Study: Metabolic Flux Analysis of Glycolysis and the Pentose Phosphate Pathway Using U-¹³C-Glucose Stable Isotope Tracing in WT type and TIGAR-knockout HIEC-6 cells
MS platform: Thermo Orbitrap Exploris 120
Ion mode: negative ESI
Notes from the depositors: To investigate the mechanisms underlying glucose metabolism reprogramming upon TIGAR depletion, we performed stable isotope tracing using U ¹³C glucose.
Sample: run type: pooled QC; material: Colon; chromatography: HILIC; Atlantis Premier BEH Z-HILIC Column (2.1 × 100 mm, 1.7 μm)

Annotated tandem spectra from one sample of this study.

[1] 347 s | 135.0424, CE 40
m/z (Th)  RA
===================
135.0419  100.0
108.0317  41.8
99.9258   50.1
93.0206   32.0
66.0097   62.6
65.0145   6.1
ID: C4H3N6-; most likely C4H4N6 as [M-H]-. No structure assigned.
Possible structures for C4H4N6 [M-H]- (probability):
  [1,2,4]triazolo[1,5-a][1,3,5]triazin-7-amine, Nc1ncnc2ncnn12: 0.05
  4,6-diamino-1,3,5-triazine-2-carbonitrile, N#Cc1nc(N)nc(N)n1: 0.05
  N=c1nc2nc[nH]nc-2[nH]1 (in silico): 0.03
  other: 0.87

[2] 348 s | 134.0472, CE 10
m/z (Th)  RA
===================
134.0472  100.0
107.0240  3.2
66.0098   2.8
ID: Composition C5H4N5-; not identified further.

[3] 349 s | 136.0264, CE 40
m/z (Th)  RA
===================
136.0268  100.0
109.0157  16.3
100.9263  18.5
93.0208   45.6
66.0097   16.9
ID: C4H2N5O-; most likely C4H3N5O as [M-H]-. No structure assigned.

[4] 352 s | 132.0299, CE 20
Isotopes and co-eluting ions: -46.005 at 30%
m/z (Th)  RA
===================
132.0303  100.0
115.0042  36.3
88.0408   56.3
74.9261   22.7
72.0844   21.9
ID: Composition C4H6NO4-; not identified further.
Peaks:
  88.0408 C3H6NO2-
  115.0042 C4H3O4-
  132.0303 precursor

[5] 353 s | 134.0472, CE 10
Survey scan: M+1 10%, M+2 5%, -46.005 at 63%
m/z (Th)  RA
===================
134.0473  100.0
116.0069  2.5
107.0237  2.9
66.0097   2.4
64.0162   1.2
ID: Composition C5H4N5-; not identified further.

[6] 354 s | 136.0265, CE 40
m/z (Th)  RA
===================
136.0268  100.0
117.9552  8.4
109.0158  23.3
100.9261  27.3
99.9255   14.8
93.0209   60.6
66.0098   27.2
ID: C4H2N5O-; most likely C4H3N5O as [M-H]-. No structure assigned.

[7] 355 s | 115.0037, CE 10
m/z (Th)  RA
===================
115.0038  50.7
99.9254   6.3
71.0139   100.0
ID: Composition C4H3O4-; not identified further. May be an in-source fragment.
Peaks:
  71.0139 C3H3O2-
  115.0038 precursor

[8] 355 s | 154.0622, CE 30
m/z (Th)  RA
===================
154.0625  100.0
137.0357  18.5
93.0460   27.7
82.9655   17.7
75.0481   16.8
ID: Composition C6H8N3O2-; not identified further. Class: Carboxylic acids and derivatives.
Peaks:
  93.0460 C5H5N2-
  137.0357 C6H5N2O2-
  154.0625 precursor

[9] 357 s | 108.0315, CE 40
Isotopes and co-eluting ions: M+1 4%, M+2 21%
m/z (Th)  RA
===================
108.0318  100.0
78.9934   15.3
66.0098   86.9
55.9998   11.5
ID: C3H2N5-; most likely C3H3N5 as [M-H]-. No structure assigned.

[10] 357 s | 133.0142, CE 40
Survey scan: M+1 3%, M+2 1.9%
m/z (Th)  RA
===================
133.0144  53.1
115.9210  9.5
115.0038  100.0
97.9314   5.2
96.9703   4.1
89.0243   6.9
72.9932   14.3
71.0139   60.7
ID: Composition C4H5O5-; not identified further.
Peaks:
  71.0139 C3H3O2-
  72.9932 C2HO3-
  89.0243 C3H5O3-
  115.0038 C4H3O4-
  133.0144 precursor

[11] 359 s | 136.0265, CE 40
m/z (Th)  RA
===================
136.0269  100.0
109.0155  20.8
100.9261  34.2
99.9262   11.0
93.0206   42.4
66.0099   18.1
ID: C4H2N5O-; most likely C4H3N5O as [M-H]-. No structure assigned.

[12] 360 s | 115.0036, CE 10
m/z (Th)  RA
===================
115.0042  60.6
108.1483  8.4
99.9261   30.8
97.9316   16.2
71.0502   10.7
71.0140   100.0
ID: C4H3O4-; most likely C4H4O4 as [M-H]-. No structure assigned.
Peaks:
  71.0140 C3H3O2-
  115.0042 precursor
Possible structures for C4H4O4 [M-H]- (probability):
  Fumaric acid, O=C(O)C=CC(=O)O: 0.16
  3-hydroxy-4-oxobut-2-enoic acid, O=CC(O)=CC(=O)O: 0.07
  2-oxooxetane-3-carboxylic acid, O=C(O)C1COC1=O: 0.03
  other: 0.74
